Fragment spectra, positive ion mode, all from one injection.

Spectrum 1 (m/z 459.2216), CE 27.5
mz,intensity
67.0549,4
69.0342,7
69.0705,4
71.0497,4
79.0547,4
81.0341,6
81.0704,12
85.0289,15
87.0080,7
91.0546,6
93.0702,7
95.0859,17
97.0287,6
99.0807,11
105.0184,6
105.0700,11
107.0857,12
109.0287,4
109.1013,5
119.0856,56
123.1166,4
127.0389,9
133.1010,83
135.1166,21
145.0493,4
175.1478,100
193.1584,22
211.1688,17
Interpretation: The ion is C22H35O10+. Estimated probability 0.99.
Assigned peaks: 67.0549 C5H7+; 69.0342 C4H5O+; 81.0341 C5H5O+; 81.0704 C6H9+; 85.0289 C4H5O2+; 87.0080 C3H3O3+; 91.0546 C7H7+; 93.0702 C7H9+; 95.0859 C7H11+; 97.0287 C5H5O2+; 99.0807 C6H11O+; 105.0184 C3H5O4+; 105.0700 C8H9+; 107.0857 C8H11+; 109.0287 C6H5O2+; 109.1013 C8H13+; 119.0856 C9H11+; 123.1166 C9H15+; 127.0389 C6H7O3+; 133.1010 C10H13+; 135.1166 C10H15+; 175.1478 C13H19+; 193.1584 C13H21O+; 211.1688 C13H23O2+

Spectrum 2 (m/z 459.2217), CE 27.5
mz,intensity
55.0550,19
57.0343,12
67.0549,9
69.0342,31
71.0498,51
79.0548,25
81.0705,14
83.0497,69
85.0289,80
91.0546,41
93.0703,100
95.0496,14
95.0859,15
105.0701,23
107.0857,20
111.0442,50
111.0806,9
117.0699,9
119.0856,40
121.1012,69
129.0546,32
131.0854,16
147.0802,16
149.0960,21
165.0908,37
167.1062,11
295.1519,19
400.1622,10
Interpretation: Best formula C22H34O10 as [M+H]+; not identified further.
Assigned peaks: 55.0550 C4H7+; 57.0343 C3H5O+; 67.0549 C5H7+; 69.0342 C4H5O+; 71.0498 C4H7O+; 79.0548 C6H7+; 81.0705 C6H9+; 83.0497 C5H7O+; 85.0289 C4H5O2+; 91.0546 C7H7+; 93.0703 C7H9+; 95.0496 C6H7O+; 95.0859 C7H11+; 105.0701 C8H9+; 107.0857 C8H11+; 111.0442 C6H7O2+; 111.0806 C7H11O+; 117.0699 C9H9+; 119.0856 C9H11+; 121.1012 C9H13+; 129.0546 C6H9O3+; 131.0854 C10H11+; 147.0802 C10H11O+; 149.0960 C10H13O+; 165.0908 C10H13O2+; 167.1062 C10H15O2+

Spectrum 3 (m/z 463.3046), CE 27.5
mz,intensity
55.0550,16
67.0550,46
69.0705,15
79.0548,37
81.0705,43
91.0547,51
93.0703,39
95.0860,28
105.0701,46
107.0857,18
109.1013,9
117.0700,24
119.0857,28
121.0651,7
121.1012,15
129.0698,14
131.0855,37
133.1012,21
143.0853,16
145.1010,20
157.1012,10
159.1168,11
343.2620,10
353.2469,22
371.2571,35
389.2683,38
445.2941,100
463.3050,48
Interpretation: The ion is C27H43O6+. Estimated probability 0.93.
Assigned peaks: 55.0550 C4H7+; 67.0550 C5H7+; 69.0705 C5H9+; 79.0548 C6H7+; 81.0705 C6H9+; 91.0547 C7H7+; 93.0703 C7H9+; 95.0860 C7H11+; 105.0701 C8H9+; 107.0857 C8H11+; 109.1013 C8H13+; 117.0700 C9H9+; 119.0857 C9H11+; 121.0651 C8H9O+; 121.1012 C9H13+; 129.0698 C10H9+; 131.0855 C10H11+; 133.1012 C10H13+; 143.0853 C11H11+; 145.1010 C11H13+; 157.1012 C12H13+; 159.1168 C12H15+; 353.2469 C24H33O2+; 371.2571 C24H35O3+ (C3H8O3 lost); 389.2683 C24H37O4+ (C3H6O2 lost); 445.2941 C27H41O5+ (H2O lost); 463.3050 precursor

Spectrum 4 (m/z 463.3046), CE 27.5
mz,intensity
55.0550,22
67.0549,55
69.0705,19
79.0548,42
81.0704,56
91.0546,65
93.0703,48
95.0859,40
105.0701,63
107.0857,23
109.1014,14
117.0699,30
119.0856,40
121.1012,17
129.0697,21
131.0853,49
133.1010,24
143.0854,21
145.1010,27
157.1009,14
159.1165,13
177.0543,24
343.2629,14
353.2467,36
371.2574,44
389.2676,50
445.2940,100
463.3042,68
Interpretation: The ion is C27H43O6+. Estimated probability 0.93.
Assigned peaks: 55.0550 C4H7+; 67.0549 C5H7+; 69.0705 C5H9+; 79.0548 C6H7+; 81.0704 C6H9+; 91.0546 C7H7+; 93.0703 C7H9+; 95.0859 C7H11+; 105.0701 C8H9+; 107.0857 C8H11+; 109.1014 C8H13+; 117.0699 C9H9+; 119.0856 C9H11+; 121.1012 C9H13+; 129.0697 C10H9+; 131.0853 C10H11+; 133.1010 C10H13+; 143.0854 C11H11+; 145.1010 C11H13+; 157.1009 C12H13+; 159.1165 C12H15+; 177.0543 C10H9O3+; 343.2629 C23H35O2+; 353.2467 C24H33O2+; 371.2574 C24H35O3+ (C3H8O3 lost); 389.2676 C24H37O4+ (C3H6O2 lost); 445.2940 C27H41O5+ (H2O lost); 463.3042 precursor

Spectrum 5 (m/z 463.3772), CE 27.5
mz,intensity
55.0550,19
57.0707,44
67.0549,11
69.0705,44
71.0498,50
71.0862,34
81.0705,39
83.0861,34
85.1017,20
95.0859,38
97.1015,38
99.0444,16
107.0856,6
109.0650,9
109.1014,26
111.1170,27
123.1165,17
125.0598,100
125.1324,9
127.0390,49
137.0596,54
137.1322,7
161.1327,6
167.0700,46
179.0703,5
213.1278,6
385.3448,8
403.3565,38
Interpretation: C29H51O4+; most likely C29H50O4 as [M+H]+. No structure assigned. Estimated probability 0.85.
Structure candidates for C29H50O4 [M+H]+, most likely first: Alpha-Tocospiro A, CC(=O)C1(O)C(C)=C(C)C(=O)C12CCC(C)(CCCC(C)CCCC(C)CCCC(C)C)O2: 25%; CC(=O)C12OC(C)(CCCC(C)CCCC(C)CCCC(C)C)CCC1(O)C(=O)C(C)=C2C: 18%; CC1=C(C)C(=O)C2(CCC(C)(O)CCCC(C)CCCC(C)CCCC(C)C)OC2(C)C1=O: 15%; not listed: 42%
Assigned peaks: 55.0550 C4H7+; 57.0707 C4H9+; 67.0549 C5H7+; 69.0705 C5H9+; 71.0498 C4H7O+; 71.0862 C5H11+; 81.0705 C6H9+; 83.0861 C6H11+; 85.1017 C6H13+; 95.0859 C7H11+; 97.1015 C7H13+; 99.0444 C5H7O2+; 107.0856 C8H11+; 109.0650 C7H9O+; 109.1014 C8H13+; 111.1170 C8H15+; 123.1165 C9H15+; 125.0598 C7H9O2+; 125.1324 C9H17+; 127.0390 C6H7O3+; 137.0596 C8H9O2+; 137.1322 C10H17+; 161.1327 C12H17+; 167.0700 C9H11O3+; 179.0703 C10H11O3+; 213.1278 C15H17O+; 403.3565 C27H47O2+ (C2H4O2 lost)

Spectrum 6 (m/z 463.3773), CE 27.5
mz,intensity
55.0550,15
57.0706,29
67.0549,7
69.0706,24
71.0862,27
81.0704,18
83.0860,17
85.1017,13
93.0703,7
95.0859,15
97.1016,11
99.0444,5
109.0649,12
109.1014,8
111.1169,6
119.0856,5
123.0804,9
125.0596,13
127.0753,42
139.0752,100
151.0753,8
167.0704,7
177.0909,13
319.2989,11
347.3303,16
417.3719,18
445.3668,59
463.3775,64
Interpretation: The ion is C29H51O4+. Estimated probability 0.98.
Assigned peaks: 55.0550 C4H7+; 57.0706 C4H9+; 67.0549 C5H7+; 69.0706 C5H9+; 71.0862 C5H11+; 81.0704 C6H9+; 83.0860 C6H11+; 85.1017 C6H13+; 93.0703 C7H9+; 95.0859 C7H11+; 97.1016 C7H13+; 99.0444 C5H7O2+; 109.0649 C7H9O+; 109.1014 C8H13+; 111.1169 C8H15+; 119.0856 C9H11+; 123.0804 C8H11O+; 125.0596 C7H9O2+; 127.0753 C7H11O2+; 139.0752 C8H11O2+; 151.0753 C9H11O2+; 167.0704 C9H11O3+; 177.0909 C11H13O2+; 319.2989 C22H39O+; 347.3303 C24H43O+; 417.3719 C28H49O2+ (CH2O2 lost); 445.3668 C29H49O3+ (H2O lost); 463.3775 precursor

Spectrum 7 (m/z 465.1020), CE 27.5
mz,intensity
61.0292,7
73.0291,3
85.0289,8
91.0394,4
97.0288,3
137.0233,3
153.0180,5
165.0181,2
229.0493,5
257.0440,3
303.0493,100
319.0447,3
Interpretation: C21H20O12, seen as [M+H]+. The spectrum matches Hyperoside, O=c1c(OC2OC(CO)C(O)C(O)C2O)c(-c2ccc(O)c(O)c2)oc2cc(O)cc(O)c12 (MSI level 2). No standard was run, so an isomer is possible. Belongs to Phenylpropanoids and polyketides > Flavonoids.
Assigned peaks: 61.0292 C2H5O2+; 73.0291 C3H5O2+; 85.0289 C4H5O2+; 91.0394 C3H7O3+; 97.0288 C5H5O2+; 137.0233 C7H5O3+; 153.0180 C7H5O4+; 165.0181 C8H5O4+; 229.0493 C13H9O4+; 257.0440 C14H9O5+; 303.0493 C15H11O7+

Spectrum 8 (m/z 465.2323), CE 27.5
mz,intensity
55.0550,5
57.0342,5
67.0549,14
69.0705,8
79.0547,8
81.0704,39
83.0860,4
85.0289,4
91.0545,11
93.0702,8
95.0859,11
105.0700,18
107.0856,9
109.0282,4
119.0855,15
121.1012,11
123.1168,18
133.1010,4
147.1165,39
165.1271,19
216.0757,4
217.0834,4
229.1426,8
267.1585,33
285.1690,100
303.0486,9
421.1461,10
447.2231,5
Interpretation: C21H37O11+; most likely C21H36O11 as [M+H]+. No structure assigned. Estimated probability 0.90.
Assigned peaks: 55.0550 C4H7+; 57.0342 C3H5O+; 67.0549 C5H7+; 69.0705 C5H9+; 79.0547 C6H7+; 81.0704 C6H9+; 85.0289 C4H5O2+; 91.0545 C7H7+; 93.0702 C7H9+; 95.0859 C7H11+; 105.0700 C8H9+; 107.0856 C8H11+; 109.0282 C6H5O2+; 119.0855 C9H11+; 121.1012 C9H13+; 123.1168 C9H15+; 133.1010 C10H13+; 147.1165 C11H15+; 165.1271 C11H17O+; 267.1585 C15H23O4+; 285.1690 C15H25O5+; 447.2231 C21H35O10+ (H2O lost)

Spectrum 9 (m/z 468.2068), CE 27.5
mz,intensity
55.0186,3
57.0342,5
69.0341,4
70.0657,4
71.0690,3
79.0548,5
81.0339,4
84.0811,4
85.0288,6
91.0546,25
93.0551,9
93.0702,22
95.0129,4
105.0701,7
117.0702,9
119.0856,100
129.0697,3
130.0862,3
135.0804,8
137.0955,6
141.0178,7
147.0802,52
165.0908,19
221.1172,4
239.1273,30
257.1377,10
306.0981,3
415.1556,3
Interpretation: Tentative composition C19H34NO12+. Estimated probability 0.55.
Assigned peaks: 57.0342 C3H5O+; 79.0548 C6H7+; 85.0288 C4H5O2+; 91.0546 C7H7+; 93.0551 C3H9O3+; 93.0702 C7H9+; 105.0701 C8H9+; 117.0702 C9H9+; 119.0856 C9H11+; 135.0804 C9H11O+; 137.0955 C9H13O+; 141.0178 C6H5O4+; 147.0802 C10H11O+; 165.0908 C10H13O2+; 239.1273 C13H19O4+; 257.1377 C13H21O5+

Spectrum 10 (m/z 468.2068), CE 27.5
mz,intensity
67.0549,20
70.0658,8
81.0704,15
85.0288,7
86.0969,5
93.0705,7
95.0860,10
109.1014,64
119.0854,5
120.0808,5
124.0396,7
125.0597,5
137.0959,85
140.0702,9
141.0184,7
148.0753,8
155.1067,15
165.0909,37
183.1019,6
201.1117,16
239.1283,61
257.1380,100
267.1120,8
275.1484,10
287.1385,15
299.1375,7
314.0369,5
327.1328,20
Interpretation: C19H34NO12+; most likely C19H30O12 as [M+NH4]+. No structure assigned. Class: Fatty Acyls. Estimated probability 0.95.
Assigned peaks: 67.0549 C5H7+; 81.0704 C6H9+; 85.0288 C4H5O2+; 93.0705 C7H9+; 95.0860 C7H11+; 109.1014 C8H13+; 119.0854 C9H11+; 125.0597 C7H9O2+; 137.0959 C9H13O+; 141.0184 C6H5O4+; 155.1067 C9H15O2+; 165.0909 C10H13O2+; 183.1019 C10H15O3+; 201.1117 C10H17O4+; 239.1283 C13H19O4+; 257.1380 C13H21O5+; 275.1484 C13H23O6+; 314.0369 C8H12NO12+

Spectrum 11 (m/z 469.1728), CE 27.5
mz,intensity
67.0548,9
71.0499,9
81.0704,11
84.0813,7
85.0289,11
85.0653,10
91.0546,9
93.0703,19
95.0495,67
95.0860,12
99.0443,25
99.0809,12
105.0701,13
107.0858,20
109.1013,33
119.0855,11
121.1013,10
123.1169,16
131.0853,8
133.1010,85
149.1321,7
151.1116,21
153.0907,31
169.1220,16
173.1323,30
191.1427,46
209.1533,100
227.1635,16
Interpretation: Tentative composition C19H33O11S+. Estimated probability 0.59.
Assigned peaks: 67.0548 C5H7+; 71.0499 C4H7O+; 81.0704 C6H9+; 85.0289 C4H5O2+; 85.0653 C5H9O+; 91.0546 C7H7+; 93.0703 C7H9+; 95.0495 C6H7O+; 95.0860 C7H11+; 99.0443 C5H7O2+; 99.0809 C6H11O+; 105.0701 C8H9+; 107.0858 C8H11+; 109.1013 C8H13+; 119.0855 C9H11+; 121.1013 C9H13+; 123.1169 C9H15+; 131.0853 C10H11+; 133.1010 C10H13+; 149.1321 C11H17+; 151.1116 C10H15O+; 153.0907 C9H13O2+; 169.1220 C10H17O2+; 173.1323 C13H17+; 191.1427 C13H19O+; 209.1533 C13H21O2+; 227.1635 C13H23O3+

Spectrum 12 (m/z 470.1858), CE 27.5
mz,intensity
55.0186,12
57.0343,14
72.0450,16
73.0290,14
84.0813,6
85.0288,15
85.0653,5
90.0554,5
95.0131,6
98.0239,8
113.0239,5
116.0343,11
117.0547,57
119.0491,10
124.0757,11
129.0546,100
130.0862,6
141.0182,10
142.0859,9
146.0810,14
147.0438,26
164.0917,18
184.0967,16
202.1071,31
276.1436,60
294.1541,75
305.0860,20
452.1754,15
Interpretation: The ion is C18H32NO13+. Estimated probability 1.00.
Assigned peaks: 55.0186 C3H3O+; 57.0343 C3H5O+; 72.0450 C3H6NO+; 73.0290 C3H5O2+; 84.0813 C5H10N+; 85.0288 C4H5O2+; 85.0653 C5H9O+; 90.0554 C3H8NO2+; 95.0131 C5H3O2+; 98.0239 C4H4NO2+; 113.0239 C5H5O3+; 116.0343 C4H6NO3+; 117.0547 C5H9O3+; 119.0491 C8H7O+; 124.0757 C7H10NO+; 129.0546 C6H9O3+; 130.0862 C6H12NO2+; 141.0182 C6H5O4+; 142.0859 C7H12NO2+; 146.0810 C6H12NO3+; 147.0438 C9H7O2+; 164.0917 C6H14NO4+; 184.0967 C9H14NO3+; 202.1071 C9H16NO4+; 276.1436 C12H22NO6+; 294.1541 C12H24NO7+; 305.0860 C12H17O9+; 452.1754 C18H30NO12+ (H2O lost)

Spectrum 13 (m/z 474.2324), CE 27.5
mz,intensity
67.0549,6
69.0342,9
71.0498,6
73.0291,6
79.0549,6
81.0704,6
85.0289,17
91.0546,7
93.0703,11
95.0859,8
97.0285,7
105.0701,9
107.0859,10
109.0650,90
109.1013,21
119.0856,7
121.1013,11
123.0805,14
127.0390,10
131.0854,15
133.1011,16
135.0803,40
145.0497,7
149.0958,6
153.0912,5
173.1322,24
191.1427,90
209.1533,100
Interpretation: C22H36NO10+; most likely C22H32O10 as [M+NH4]+. No structure assigned. Estimated probability 0.99.
Assigned peaks: 67.0549 C5H7+; 69.0342 C4H5O+; 71.0498 C4H7O+; 73.0291 C3H5O2+; 79.0549 C6H7+; 81.0704 C6H9+; 85.0289 C4H5O2+; 91.0546 C7H7+; 93.0703 C7H9+; 95.0859 C7H11+; 97.0285 C5H5O2+; 105.0701 C8H9+; 107.0859 C8H11+; 109.0650 C7H9O+; 109.1013 C8H13+; 119.0856 C9H11+; 121.1013 C9H13+; 123.0805 C8H11O+; 127.0390 C6H7O3+; 131.0854 C10H11+; 133.1011 C10H13+; 135.0803 C9H11O+; 145.0497 C6H9O4+; 149.0958 C10H13O+; 153.0912 C9H13O2+; 173.1322 C13H17+; 191.1427 C13H19O+; 209.1533 C13H21O2+

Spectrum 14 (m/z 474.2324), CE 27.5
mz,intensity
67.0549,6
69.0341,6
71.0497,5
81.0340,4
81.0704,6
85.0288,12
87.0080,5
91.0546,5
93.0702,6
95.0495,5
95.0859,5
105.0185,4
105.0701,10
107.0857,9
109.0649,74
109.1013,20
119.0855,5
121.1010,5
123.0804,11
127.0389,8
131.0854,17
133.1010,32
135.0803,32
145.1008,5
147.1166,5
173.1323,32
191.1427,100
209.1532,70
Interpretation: C22H36NO10+; most likely C22H32O10 as [M+NH4]+. No structure assigned. Estimated probability 0.99.
Assigned peaks: 67.0549 C5H7+; 69.0341 C4H5O+; 71.0497 C4H7O+; 81.0340 C5H5O+; 81.0704 C6H9+; 85.0288 C4H5O2+; 87.0080 C3H3O3+; 91.0546 C7H7+; 93.0702 C7H9+; 95.0495 C6H7O+; 95.0859 C7H11+; 105.0185 C3H5O4+; 105.0701 C8H9+; 107.0857 C8H11+; 109.0649 C7H9O+; 109.1013 C8H13+; 119.0855 C9H11+; 121.1010 C9H13+; 123.0804 C8H11O+; 127.0389 C6H7O3+; 131.0854 C10H11+; 133.1010 C10H13+; 135.0803 C9H11O+; 145.1008 C11H13+; 147.1166 C11H15+; 173.1323 C13H17+; 191.1427 C13H19O+; 209.1532 C13H21O2+

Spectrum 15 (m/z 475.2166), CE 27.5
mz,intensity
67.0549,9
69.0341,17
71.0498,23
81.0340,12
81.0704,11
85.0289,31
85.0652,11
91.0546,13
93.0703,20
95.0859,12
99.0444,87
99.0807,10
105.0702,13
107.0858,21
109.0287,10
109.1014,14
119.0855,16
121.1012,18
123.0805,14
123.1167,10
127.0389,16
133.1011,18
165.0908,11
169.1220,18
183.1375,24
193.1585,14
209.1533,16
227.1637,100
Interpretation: The ion is C22H35O11+. Estimated probability 0.93.
Assigned peaks: 67.0549 C5H7+; 69.0341 C4H5O+; 71.0498 C4H7O+; 81.0340 C5H5O+; 81.0704 C6H9+; 85.0289 C4H5O2+; 85.0652 C5H9O+; 91.0546 C7H7+; 93.0703 C7H9+; 95.0859 C7H11+; 99.0444 C5H7O2+; 99.0807 C6H11O+; 105.0702 C8H9+; 107.0858 C8H11+; 109.0287 C6H5O2+; 109.1014 C8H13+; 119.0855 C9H11+; 121.1012 C9H13+; 123.0805 C8H11O+; 123.1167 C9H15+; 127.0389 C6H7O3+; 133.1011 C10H13+; 165.0908 C10H13O2+; 169.1220 C10H17O2+; 183.1375 C11H19O2+; 193.1585 C13H21O+; 209.1533 C13H21O2+; 227.1637 C13H23O3+

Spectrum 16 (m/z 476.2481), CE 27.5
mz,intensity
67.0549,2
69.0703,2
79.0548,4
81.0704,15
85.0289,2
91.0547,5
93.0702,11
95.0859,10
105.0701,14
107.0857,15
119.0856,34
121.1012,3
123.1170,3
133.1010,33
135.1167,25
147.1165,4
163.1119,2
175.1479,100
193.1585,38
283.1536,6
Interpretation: C22H38NO10+; most likely C22H34O10 as [M+NH4]+. No structure assigned. Class: Prenol lipids. Estimated probability 0.96.
Assigned peaks: 79.0548 C6H7+; 81.0704 C6H9+; 91.0547 C7H7+; 93.0702 C7H9+; 95.0859 C7H11+; 105.0701 C8H9+; 107.0857 C8H11+; 119.0856 C9H11+; 133.1010 C10H13+; 135.1167 C10H15+; 147.1165 C11H15+; 175.1479 C13H19+; 193.1585 C13H21O+; 283.1536 C15H23O5+

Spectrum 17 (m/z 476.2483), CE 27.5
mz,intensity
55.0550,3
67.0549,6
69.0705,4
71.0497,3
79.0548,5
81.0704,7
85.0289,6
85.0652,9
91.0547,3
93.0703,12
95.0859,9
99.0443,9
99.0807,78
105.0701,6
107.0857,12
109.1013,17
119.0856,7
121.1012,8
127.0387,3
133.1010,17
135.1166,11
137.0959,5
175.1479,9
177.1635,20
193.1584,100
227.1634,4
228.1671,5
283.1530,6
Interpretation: C22H38NO10+; most likely C22H34O10 as [M+NH4]+. No structure assigned. Estimated probability 0.98.
Assigned peaks: 67.0549 C5H7+; 69.0705 C5H9+; 79.0548 C6H7+; 81.0704 C6H9+; 85.0289 C4H5O2+; 85.0652 C5H9O+; 93.0703 C7H9+; 95.0859 C7H11+; 99.0443 C5H7O2+; 99.0807 C6H11O+; 105.0701 C8H9+; 107.0857 C8H11+; 109.1013 C8H13+; 119.0856 C9H11+; 121.1012 C9H13+; 133.1010 C10H13+; 135.1166 C10H15+; 137.0959 C9H13O+; 175.1479 C13H19+; 177.1635 C13H21+; 193.1584 C13H21O+

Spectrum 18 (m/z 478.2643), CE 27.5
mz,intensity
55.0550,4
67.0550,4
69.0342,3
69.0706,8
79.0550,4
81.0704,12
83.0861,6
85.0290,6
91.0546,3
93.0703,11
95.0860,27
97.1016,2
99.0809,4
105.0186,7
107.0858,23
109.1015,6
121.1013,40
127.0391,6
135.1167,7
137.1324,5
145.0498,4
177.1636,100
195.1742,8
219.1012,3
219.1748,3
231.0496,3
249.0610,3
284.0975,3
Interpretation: C22H40NO10+; most likely C22H36O10 as [M+NH4]+. No structure assigned. Estimated probability 0.99.
Assigned peaks: 55.0550 C4H7+; 69.0706 C5H9+; 79.0550 C6H7+; 81.0704 C6H9+; 83.0861 C6H11+; 85.0290 C4H5O2+; 93.0703 C7H9+; 95.0860 C7H11+; 105.0186 C3H5O4+; 107.0858 C8H11+; 109.1015 C8H13+; 121.1013 C9H13+; 127.0391 C6H7O3+; 135.1167 C10H15+; 137.1324 C10H17+; 177.1636 C13H21+; 195.1742 C13H23O+

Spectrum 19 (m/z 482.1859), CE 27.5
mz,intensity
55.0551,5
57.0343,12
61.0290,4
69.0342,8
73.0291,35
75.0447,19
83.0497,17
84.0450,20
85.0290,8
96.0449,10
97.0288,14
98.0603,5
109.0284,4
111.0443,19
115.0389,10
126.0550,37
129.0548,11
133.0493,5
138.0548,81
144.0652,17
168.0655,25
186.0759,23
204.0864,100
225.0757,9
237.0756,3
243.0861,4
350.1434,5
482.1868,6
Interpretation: The ion is C19H32NO13+. Class: Organooxygen compounds. Estimated probability 1.00.
Assigned peaks: 55.0551 C4H7+; 57.0343 C3H5O+; 69.0342 C4H5O+; 73.0291 C3H5O2+; 75.0447 C3H7O2+; 83.0497 C5H7O+; 84.0450 C4H6NO+; 85.0290 C4H5O2+; 96.0449 C5H6NO+; 97.0288 C5H5O2+; 98.0603 C5H8NO+; 111.0443 C6H7O2+; 115.0389 C5H7O3+; 126.0550 C6H8NO2+; 129.0548 C6H9O3+; 133.0493 C5H9O4+; 138.0548 C7H8NO2+; 144.0652 C6H10NO3+; 168.0655 C8H10NO3+; 186.0759 C8H12NO4+; 204.0864 C8H14NO5+; 225.0757 C11H13O5+; 482.1868 precursor

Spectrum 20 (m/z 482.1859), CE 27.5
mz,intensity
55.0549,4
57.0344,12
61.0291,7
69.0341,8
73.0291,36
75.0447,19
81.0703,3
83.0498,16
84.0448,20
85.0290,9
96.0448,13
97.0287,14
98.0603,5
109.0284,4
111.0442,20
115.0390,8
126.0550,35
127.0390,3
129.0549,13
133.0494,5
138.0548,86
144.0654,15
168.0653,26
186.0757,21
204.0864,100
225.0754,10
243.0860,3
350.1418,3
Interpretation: The ion is C19H32NO13+. Class: Organooxygen compounds. Estimated probability 1.00.
Assigned peaks: 57.0344 C3H5O+; 61.0291 C2H5O2+; 69.0341 C4H5O+; 73.0291 C3H5O2+; 75.0447 C3H7O2+; 83.0498 C5H7O+; 84.0448 C4H6NO+; 85.0290 C4H5O2+; 96.0448 C5H6NO+; 97.0287 C5H5O2+; 98.0603 C5H8NO+; 111.0442 C6H7O2+; 115.0390 C5H7O3+; 126.0550 C6H8NO2+; 129.0549 C6H9O3+; 133.0494 C5H9O4+; 138.0548 C7H8NO2+; 144.0654 C6H10NO3+; 168.0653 C8H10NO3+; 186.0757 C8H12NO4+; 204.0864 C8H14NO5+; 225.0754 C11H13O5+

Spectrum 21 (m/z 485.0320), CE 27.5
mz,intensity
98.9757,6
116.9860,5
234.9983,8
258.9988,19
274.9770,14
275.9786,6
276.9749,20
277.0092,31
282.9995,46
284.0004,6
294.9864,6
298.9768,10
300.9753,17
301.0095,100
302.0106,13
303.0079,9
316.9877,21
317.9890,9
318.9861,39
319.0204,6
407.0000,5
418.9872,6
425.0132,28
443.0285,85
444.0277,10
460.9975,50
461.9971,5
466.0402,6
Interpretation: No confident match or formula.

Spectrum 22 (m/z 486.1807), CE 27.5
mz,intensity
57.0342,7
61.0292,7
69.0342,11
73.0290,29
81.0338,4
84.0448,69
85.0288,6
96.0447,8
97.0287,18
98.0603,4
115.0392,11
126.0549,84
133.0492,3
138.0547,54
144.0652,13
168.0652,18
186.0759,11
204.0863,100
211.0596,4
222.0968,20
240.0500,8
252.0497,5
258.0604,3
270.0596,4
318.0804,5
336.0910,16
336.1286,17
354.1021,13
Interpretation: C18H32NO14+; most likely C18H31NO14 as [M+H]+. No structure assigned. Class: Organooxygen compounds. Estimated probability 0.98.
Assigned peaks: 57.0342 C3H5O+; 61.0292 C2H5O2+; 69.0342 C4H5O+; 73.0290 C3H5O2+; 84.0448 C4H6NO+; 85.0288 C4H5O2+; 96.0447 C5H6NO+; 97.0287 C5H5O2+; 98.0603 C5H8NO+; 115.0392 C5H7O3+; 126.0549 C6H8NO2+; 138.0547 C7H8NO2+; 144.0652 C6H10NO3+; 168.0652 C8H10NO3+; 186.0759 C8H12NO4+; 204.0863 C8H14NO5+; 211.0596 C10H11O5+; 222.0968 C8H16NO6+; 240.0500 C10H10NO6+; 252.0497 C11H10NO6+; 336.1286 C13H22NO9+; 354.1021 C12H20NO11+

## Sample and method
Source given for the study: Pithecellobium dulce
Acquired on: Q Exactive
Project: Reference metabolome of Pithecellobium dulce, several tissues, redundant spectra removed
